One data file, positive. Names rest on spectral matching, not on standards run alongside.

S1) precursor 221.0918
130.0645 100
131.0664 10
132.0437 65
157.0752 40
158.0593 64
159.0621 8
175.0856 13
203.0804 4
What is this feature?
C11H13N2O3+; most likely C11H12N2O3 as [M+H]+. No structure assigned. Likely class: Indoles and derivatives. Estimated probability 0.99. Observed at 120 s.
Structure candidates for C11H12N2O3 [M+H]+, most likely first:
Oxindolylalanine, NC(CC1C(=O)Nc2ccccc21)C(=O)O, p=0.39
2-amino-3-(3-hydroxyindol-3-yl)propanoic acid, NC(CC1(O)C=Nc2ccccc21)C(=O)O, p=0.05
2-(3-amino-2-oxo-3,4-dihydro-1H-quinolin-4-yl)acetic acid, NC1C(=O)Nc2ccccc2C1CC(=O)O, p=0.04
NC1CC2(O)C(O)c3ccccc3N2C1=O (in silico), p=0.03
something else, p=0.49
Peak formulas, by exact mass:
m/z 203.0804 C11H11N2O2+ loss of H2O
m/z 175.0856 C10H11N2O+ loss of CH2O2
m/z 158.0593 C10H8NO+ loss of CH5NO2
m/z 157.0752 C10H9N2+ loss of CH2O2 + H2O
m/z 132.0437 C8H6NO+ loss of C3H7NO2
m/z 130.0645 C9H8N+ loss of C2H5NO3

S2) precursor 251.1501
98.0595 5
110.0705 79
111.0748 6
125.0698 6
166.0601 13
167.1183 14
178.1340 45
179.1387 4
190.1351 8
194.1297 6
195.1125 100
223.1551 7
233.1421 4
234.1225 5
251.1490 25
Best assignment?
Ion formula C12H19N4O2+; adduct and structure open. Estimated probability 0.97. Observed at 100 s.
Peak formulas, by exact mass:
m/z 251.1490 C12H19N4O2+ (precursor)
m/z 234.1225 C12H16N3O2+ loss of NH3
m/z 223.1551 C11H19N4O+ loss of CO
m/z 195.1125 C10H15N2O2+ loss of C2H4N2
m/z 166.0601 C7H8N3O2+ loss of C5H11N
m/z 125.0698 C6H9N2O+
m/z 110.0705 C5H8N3+
m/z 98.0595 C5H8NO+

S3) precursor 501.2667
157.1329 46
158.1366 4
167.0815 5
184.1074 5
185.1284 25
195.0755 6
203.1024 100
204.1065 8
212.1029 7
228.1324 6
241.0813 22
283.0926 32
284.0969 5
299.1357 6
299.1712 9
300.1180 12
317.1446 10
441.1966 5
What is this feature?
C21H37N6O8+; most likely C21H36N6O8 as [M+H]+. No structure assigned. Likely class: Polypeptides. Estimated probability 0.99. Observed at 147 s.
Structure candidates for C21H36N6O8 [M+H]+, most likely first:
CC(C)CC(NC(=O)C(C)N)C(=O)NC(CC(N)=O)C(=O)N1CCCC1C(=O)NC(CO)C(=O)O (in silico), p=0.07
CCC(C)C(NC(=O)C(C)N)C(=O)NC(CC(N)=O)C(=O)N1CCCC1C(=O)NC(CO)C(=O)O (in silico), p=0.04
something else, p=0.89
Peak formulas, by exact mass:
m/z 441.1966 C19H29N4O8+ loss of C2H8N2
m/z 317.1446 C12H21N4O6+
m/z 300.1180 C12H18N3O6+
m/z 228.1324 C10H18N3O3+
m/z 212.1029 C9H14N3O3+
m/z 195.0755 C9H11N2O3+
m/z 185.1284 C9H17N2O2+
m/z 184.1074 C8H14N3O2+
m/z 167.0815 C8H11N2O2+
m/z 157.1329 C8H17N2O+

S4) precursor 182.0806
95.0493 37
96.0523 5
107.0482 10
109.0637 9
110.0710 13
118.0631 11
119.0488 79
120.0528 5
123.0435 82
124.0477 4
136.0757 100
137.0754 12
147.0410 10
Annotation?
[M+H]+ of C9H11NO3. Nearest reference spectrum Tyrosine, NC(Cc1ccc(O)cc1)C(=O)O; the fit is partial, so an isomer is as likely. Class: Carboxylic acids and derivatives. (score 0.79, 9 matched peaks). Observed at 80 s.
Peak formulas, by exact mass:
m/z 136.0757 C8H10NO+ loss of CH2O2
m/z 123.0435 C7H7O2+ loss of C2H5NO
m/z 119.0488 C8H7O+ loss of CH5NO2
m/z 109.0637 C7H9O+ loss of C2H3NO2
m/z 107.0482 C7H7O+ loss of C2H5NO2
m/z 95.0493 C6H7O+ loss of C3H5NO2

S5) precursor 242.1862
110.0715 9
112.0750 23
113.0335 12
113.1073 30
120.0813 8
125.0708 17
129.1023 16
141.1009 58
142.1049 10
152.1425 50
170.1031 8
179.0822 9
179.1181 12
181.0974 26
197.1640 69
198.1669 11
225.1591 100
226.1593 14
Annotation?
C12H24N3O2+; most likely C12H23N3O2 as [M+H]+. No structure assigned. Estimated probability 0.83. Observed at 142 s.
Structure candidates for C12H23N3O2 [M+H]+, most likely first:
3-(4-aminobutyl)-6-(2-methylpropyl)piperazine-2,5-dione, CC(C)CC1NC(=O)C(CCCCN)NC1=O, p=0.25
3-(4-aminobutyl)-6-[(2S)-butan-2-yl]piperazine-2,5-dione, CCC(C)C1NC(=O)C(CCCCN)NC1=O (in silico), p=0.06
something else, p=0.69
Peak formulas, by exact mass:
m/z 225.1591 C12H21N2O2+ loss of NH3
m/z 197.1640 C11H21N2O+ loss of CH3NO
m/z 152.1425 C10H18N+ loss of C2H6N2O2
m/z 141.1009 C7H13N2O+
m/z 129.1023 C6H13N2O+
m/z 125.0708 C6H9N2O+
m/z 113.1073 C6H13N2+
m/z 113.0335 C4H5N2O2+
m/z 112.0750 C6H10NO+
m/z 110.0715 C5H8N3+

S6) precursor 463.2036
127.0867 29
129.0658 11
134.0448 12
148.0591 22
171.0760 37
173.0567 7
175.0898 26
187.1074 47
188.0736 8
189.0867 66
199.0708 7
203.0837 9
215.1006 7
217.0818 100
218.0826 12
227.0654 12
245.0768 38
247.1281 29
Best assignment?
C18H31N4O10+; most likely C18H30N4O10 as [M+H]+. No structure assigned. Likely class: Polypeptides. Estimated probability 0.94. Observed at 109 s.
Structure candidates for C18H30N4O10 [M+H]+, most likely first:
CC(C)C(NC(=O)C(CC(=O)O)NC(=O)C(N)C(C)O)C(=O)NC(CCC(=O)O)C(=O)O (in silico), p=0.10
something else, p=0.90
Peak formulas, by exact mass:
m/z 247.1281 C10H19N2O5+
m/z 245.0768 C9H13N2O6+
m/z 227.0654 C9H11N2O5+
m/z 217.0818 C8H13N2O5+
m/z 203.0837 C16H11+
m/z 199.0708 C8H11N2O4+
m/z 189.0867 C7H13N2O4+
m/z 187.1074 C8H15N2O3+
m/z 171.0760 C7H11N2O3+
m/z 148.0591 C5H10NO4+
m/z 134.0448 C4H8NO4+
m/z 129.0658 C5H9N2O2+
m/z 127.0867 C6H11N2O+

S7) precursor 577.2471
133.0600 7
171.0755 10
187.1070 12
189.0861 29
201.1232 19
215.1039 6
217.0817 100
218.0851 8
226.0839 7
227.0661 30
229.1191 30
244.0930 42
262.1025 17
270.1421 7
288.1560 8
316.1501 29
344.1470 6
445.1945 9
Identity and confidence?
C22H37N6O12+; most likely C22H36N6O12 as [M+H]+. No structure assigned. Likely class: Carboxylic acids and derivatives. Estimated probability 0.93. Observed at 87 s.
Peak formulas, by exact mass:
m/z 344.1470 C19H22NO5+
m/z 262.1025 C9H16N3O6+
m/z 244.0930 C11H16O6+•
m/z 229.1191 C11H13N6+
m/z 215.1039 C10H11N6+
m/z 201.1232 C9H17N2O3+
m/z 189.0861 C7H13N2O4+
m/z 187.1070 C8H15N2O3+
m/z 171.0755 C7H11N2O3+
m/z 133.0600 C4H9N2O3+

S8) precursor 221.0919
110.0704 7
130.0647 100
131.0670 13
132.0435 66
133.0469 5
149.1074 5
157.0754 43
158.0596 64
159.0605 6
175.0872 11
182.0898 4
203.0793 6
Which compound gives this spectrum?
C11H13N2O3+; most likely C11H12N2O3 as [M+H]+. No structure assigned. Likely class: Indoles and derivatives. Estimated probability 0.98. Observed at 122 s.
Structure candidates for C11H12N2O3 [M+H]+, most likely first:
Oxindolylalanine, NC(CC1C(=O)Nc2ccccc21)C(=O)O, p=0.39
2-amino-3-(3-hydroxyindol-3-yl)propanoic acid, NC(CC1(O)C=Nc2ccccc21)C(=O)O, p=0.05
2-(3-amino-2-oxo-3,4-dihydro-1H-quinolin-4-yl)acetic acid, NC1C(=O)Nc2ccccc2C1CC(=O)O, p=0.04
NC1CC2(O)C(O)c3ccccc3N2C1=O (in silico), p=0.03
something else, p=0.49
Peak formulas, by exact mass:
m/z 158.0596 C10H8NO+ loss of CH5NO2
m/z 157.0754 C10H9N2+ loss of CH2O2 + H2O
m/z 149.1074 C9H13N2+ loss of C2O3
m/z 132.0435 C8H6NO+ loss of C3H7NO2
m/z 130.0647 C9H8N+ loss of C2H5NO3

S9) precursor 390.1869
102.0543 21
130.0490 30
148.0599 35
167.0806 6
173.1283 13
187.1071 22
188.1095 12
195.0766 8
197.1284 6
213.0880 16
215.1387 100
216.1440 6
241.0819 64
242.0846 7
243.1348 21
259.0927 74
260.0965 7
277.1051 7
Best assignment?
C16H28N3O8+; most likely C16H27N3O8 as [M+H]+. No structure assigned. Likely class: Polypeptides. Estimated probability 1.00. Observed at 128 s.
Structure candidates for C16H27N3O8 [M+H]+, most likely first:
Ile-Glu-Glu, CCC(C)C(N)C(=O)NC(CCC(=O)O)C(=O)NC(CCC(=O)O)C(=O)O, p=0.08
Leu-Glu-Glu, CC(C)CC(N)C(=O)NC(CCC(=O)O)C(=O)NC(CCC(=O)O)C(=O)O, p=0.08
something else, p=0.84
Peak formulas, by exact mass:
m/z 277.1051 C15H17O5+
m/z 243.1348 C14H17N3O+•
m/z 241.0819 C10H13N2O5+
m/z 215.1387 C10H19N2O3+
m/z 213.0880 C12H11N3O+•
m/z 197.1284 C10H17N2O2+
m/z 187.1071 C8H15N2O3+
m/z 173.1283 C8H17N2O2+
m/z 167.0806 C8H11N2O2+
m/z 148.0599 C5H10NO4+
m/z 130.0490 C5H8NO3+
m/z 102.0543 C4H8NO2+

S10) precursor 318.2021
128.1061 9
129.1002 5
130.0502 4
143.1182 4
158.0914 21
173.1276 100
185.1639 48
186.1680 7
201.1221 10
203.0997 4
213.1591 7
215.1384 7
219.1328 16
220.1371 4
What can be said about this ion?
C14H28N3O5+; most likely C14H27N3O5 as [M+H]+. No structure assigned. Estimated probability 0.98. Observed at 133 s.
Peak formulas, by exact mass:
m/z 219.1328 C9H19N2O4+ loss of C5H9NO
m/z 215.1384 C10H19N2O3+
m/z 213.1591 C11H21N2O2+
m/z 201.1221 C9H17N2O3+
m/z 185.1639 C10H21N2O+
m/z 173.1276 C8H17N2O2+
m/z 158.0914 C6H12N3O2+
m/z 143.1182 C7H15N2O+
m/z 130.0502 C5H8NO3+
m/z 128.1061 C7H14NO+

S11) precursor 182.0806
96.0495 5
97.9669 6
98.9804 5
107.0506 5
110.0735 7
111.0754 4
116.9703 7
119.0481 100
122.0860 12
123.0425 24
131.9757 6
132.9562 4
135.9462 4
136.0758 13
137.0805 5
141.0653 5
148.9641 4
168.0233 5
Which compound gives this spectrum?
C9H12NO3+; most likely C9H11NO3 as [M+H]+. No structure assigned. Estimated probability 0.93. Observed at 135 s.
Structure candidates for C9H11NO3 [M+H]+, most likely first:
o-Tyrosine, NC(Cc1ccccc1O)C(=O)O, p=0.30
Tyrosine, NC(Cc1ccc(O)cc1)C(=O)O, p=0.05
3-Hydroxyphenylalanine, NC(Cc1cccc(O)c1)C(=O)O, p=0.05
something else, p=0.60
Peak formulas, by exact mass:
m/z 136.0758 C8H10NO+ loss of CH2O2
m/z 123.0425 C7H7O2+ loss of C2H5NO
m/z 119.0481 C8H7O+ loss of CH5NO2

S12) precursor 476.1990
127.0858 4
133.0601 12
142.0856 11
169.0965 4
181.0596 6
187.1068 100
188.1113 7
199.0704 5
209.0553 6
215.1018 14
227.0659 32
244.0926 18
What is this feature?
Ion formula C18H30N5O10+; adduct and structure open. Likely class: Polypeptides. Estimated probability 0.97. Observed at 101 s.
Peak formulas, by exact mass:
m/z 244.0926 C9H14N3O5+
m/z 227.0659 C9H11N2O5+
m/z 215.1018 C9H15N2O4+
m/z 209.0553 C9H9N2O4+
m/z 199.0704 C8H11N2O4+
m/z 187.1068 C8H15N2O3+
m/z 181.0596 C8H9N2O3+
m/z 169.0965 C8H13N2O2+
m/z 142.0856 C7H12NO2+
m/z 133.0601 C4H9N2O3+
m/z 127.0858 C6H11N2O+

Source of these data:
Acquired on: maXis
Run type: medium control
Time: day 6
Extract: methanol-water (4:1)
Medium: BHI broth, anaerobic
Project: C.acnes and S.aureus BHI coculture
Keywords: S. aureus, C. acnes, Coculture, skin microorganism
